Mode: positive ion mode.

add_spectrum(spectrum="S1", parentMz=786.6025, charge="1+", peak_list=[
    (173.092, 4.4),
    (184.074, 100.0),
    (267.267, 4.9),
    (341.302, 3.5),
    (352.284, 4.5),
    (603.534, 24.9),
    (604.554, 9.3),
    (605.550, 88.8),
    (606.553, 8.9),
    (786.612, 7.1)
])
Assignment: Level 3: PC 36:2 | C44H84NO8P | [M+H]+. Elutes at 6.5 min.
Peak assignments: 267.267 C18H35O+; 352.284 C21H38NO3+; 603.534 C39H71O4+; 605.550 C39H73O4+

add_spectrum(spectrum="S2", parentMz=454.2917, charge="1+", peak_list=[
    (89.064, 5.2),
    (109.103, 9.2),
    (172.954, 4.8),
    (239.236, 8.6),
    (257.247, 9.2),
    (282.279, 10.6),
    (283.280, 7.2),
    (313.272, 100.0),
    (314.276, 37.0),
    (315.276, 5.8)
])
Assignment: Fragments are those of a lysophosphatidylethanolamine. Mass fits LPE 16:0, C21H44NO7P, as [M+H]+. Elutes at 6.5 min.
Peak assignments: 109.103 C8H13+; 239.236 C16H31O+; 257.247 C16H33O2+; 282.279 C18H36NO+; 313.272 C19H37O3+

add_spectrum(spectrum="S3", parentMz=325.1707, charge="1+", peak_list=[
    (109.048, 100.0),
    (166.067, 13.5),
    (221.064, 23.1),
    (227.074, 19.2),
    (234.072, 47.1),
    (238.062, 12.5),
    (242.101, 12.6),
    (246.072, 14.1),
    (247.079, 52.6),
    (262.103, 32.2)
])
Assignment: [M+H]+ of Citalopram (C20H21FN2O); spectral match. c1cc(C2(CCCN(C)C)OCc3cc(C#N)ccc32)ccc1F. (Benzenoids / Benzene and substituted derivatives). Elutes at 4.5 min.
Peak assignments: 166.067 C9H9FNO+; 262.103 C18H13FN+

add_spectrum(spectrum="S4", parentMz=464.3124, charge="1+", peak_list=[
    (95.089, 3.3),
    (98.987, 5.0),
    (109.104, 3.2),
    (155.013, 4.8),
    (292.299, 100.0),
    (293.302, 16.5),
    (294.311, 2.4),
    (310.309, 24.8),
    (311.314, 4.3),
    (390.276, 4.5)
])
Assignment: Lipid LPE O-18:2 (C23H46NO6P, [M+H]+), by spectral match. Compound class: ether lysophosphatidylethanolamine. Elutes at 7.0 min.
Peak assignments: 292.299 C20H38N+; 310.309 C20H40NO+; 390.276 C20H41NO4P+

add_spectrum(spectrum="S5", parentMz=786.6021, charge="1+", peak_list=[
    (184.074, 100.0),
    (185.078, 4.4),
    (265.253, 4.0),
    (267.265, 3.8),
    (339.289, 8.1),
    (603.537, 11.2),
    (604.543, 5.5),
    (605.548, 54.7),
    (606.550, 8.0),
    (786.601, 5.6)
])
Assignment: Fragments are those of a phosphatidylcholine. Mass fits PC 36:2, C44H84NO8P, as [M+H]+. Elutes at 7.0 min.
Peak assignments: 265.253 C18H33O+; 339.289 C21H39O3+; 603.537 C39H71O4+; 605.548 C39H73O4+; 786.601 C44H85NO8P+ precursor

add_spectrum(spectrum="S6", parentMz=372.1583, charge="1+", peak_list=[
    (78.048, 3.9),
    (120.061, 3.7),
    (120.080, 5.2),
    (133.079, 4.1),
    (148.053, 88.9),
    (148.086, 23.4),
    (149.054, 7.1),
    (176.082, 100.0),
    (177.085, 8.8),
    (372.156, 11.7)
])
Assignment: C19H22ClN5O, [M+H]+: Trazodone or an isomer (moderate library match). O=c1n(CCCN2CCN(c3cccc(Cl)c3)CC2)nc2ccccn12. Belongs to Diazinanes. Elutes at 4.1 min.
Peak assignments: 148.053 C6H11ClNO+; 148.086 C8H10N3+; 372.156 C19H23ClN5O+ precursor

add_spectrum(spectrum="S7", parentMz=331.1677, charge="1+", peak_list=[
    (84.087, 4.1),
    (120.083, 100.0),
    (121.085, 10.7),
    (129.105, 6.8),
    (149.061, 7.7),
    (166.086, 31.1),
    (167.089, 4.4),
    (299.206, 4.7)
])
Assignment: [2M+H]+ of Phenylalanine (C9H11NO2); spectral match. NC(Cc1ccccc1)C(=O)O. Class: Organic acids and derivatives / Carboxylic acids and derivatives. Elutes at 0.6 min.
Peak assignments: 149.061 C9H9O2+ from *C(Cc1ccccc1)C(=O)O; 166.086 C9H12NO2+

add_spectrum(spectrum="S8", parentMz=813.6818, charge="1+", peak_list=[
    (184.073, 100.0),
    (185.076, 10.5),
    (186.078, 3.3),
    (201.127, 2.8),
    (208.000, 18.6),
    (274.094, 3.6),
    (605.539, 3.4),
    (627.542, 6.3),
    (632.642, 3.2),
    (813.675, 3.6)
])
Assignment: Fragments are those of a sphingomyelin. Mass fits SM 42:2;O2, C47H93N2O6P, as [M+H]+. Elutes at 6.6 min.
Peak assignments: 208.000 C5H7NO6P+; 627.542 C38H76O4P+; 813.675 C47H94N2O6P+ precursor

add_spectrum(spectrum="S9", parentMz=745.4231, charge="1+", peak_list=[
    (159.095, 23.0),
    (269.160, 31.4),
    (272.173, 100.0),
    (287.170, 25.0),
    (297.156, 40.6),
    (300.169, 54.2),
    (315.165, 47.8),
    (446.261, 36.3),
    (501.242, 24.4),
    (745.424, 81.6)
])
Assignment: Ion C36H57N8O9+, likely [M+H]+ of C36H56N8O9; structure open. Class: Polypeptides. Elutes at 4.3 min.
Peak assignments: 300.169 C17H22N3O2+; 745.424 C36H57N8O9+ precursor

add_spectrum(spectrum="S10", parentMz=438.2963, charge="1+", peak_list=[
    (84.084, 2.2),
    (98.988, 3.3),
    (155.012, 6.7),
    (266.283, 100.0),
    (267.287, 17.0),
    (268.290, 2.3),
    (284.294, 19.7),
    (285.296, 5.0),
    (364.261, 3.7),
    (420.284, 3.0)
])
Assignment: Lipid LPE O-16:1 (C21H44NO6P, [M+H]+), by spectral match. (ether lysophosphatidylethanolamine). Elutes at 6.9 min.
Peak assignments: 266.283 C18H36N+; 284.294 C18H38NO+; 364.261 C18H39NO4P+; 420.284 C21H43NO5P+

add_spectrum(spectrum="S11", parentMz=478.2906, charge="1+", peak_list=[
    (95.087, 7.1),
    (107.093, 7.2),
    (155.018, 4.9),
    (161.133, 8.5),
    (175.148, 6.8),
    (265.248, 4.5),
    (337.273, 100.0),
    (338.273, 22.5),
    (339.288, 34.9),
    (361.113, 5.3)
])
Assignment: Lipid: LPE 18:2 (C23H44NO7P, [M+H]+). The chain is known only by its carbons and double bonds. Elutes at 6.3 min.
Peak assignments: 161.133 C12H17+; 175.148 C13H19+; 337.273 C21H37O3+; 339.288 C21H39O3+

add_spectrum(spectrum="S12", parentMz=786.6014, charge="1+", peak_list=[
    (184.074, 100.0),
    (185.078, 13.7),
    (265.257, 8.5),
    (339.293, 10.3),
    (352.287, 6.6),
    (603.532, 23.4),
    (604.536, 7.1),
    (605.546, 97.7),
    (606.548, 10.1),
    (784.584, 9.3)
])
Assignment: Level 3: PC 36:2 | C44H84NO8P | [M+H]+. Elutes at 6.5 min.
Peak assignments: 352.287 C21H38NO3+; 603.532 C39H71O4+

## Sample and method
Species: Homo sapiens
Acquired on: maXis
Run details: method: Bruker maXis Impact II, C18 reversed-phase LC-MS/MS; material: sputum; clinical group: cystic fibrosis; extract: ethyl acetate and methanol
Data set: Longitudinal CF Sputum Samples
Keywords: Cystic Fibrosis
Accession: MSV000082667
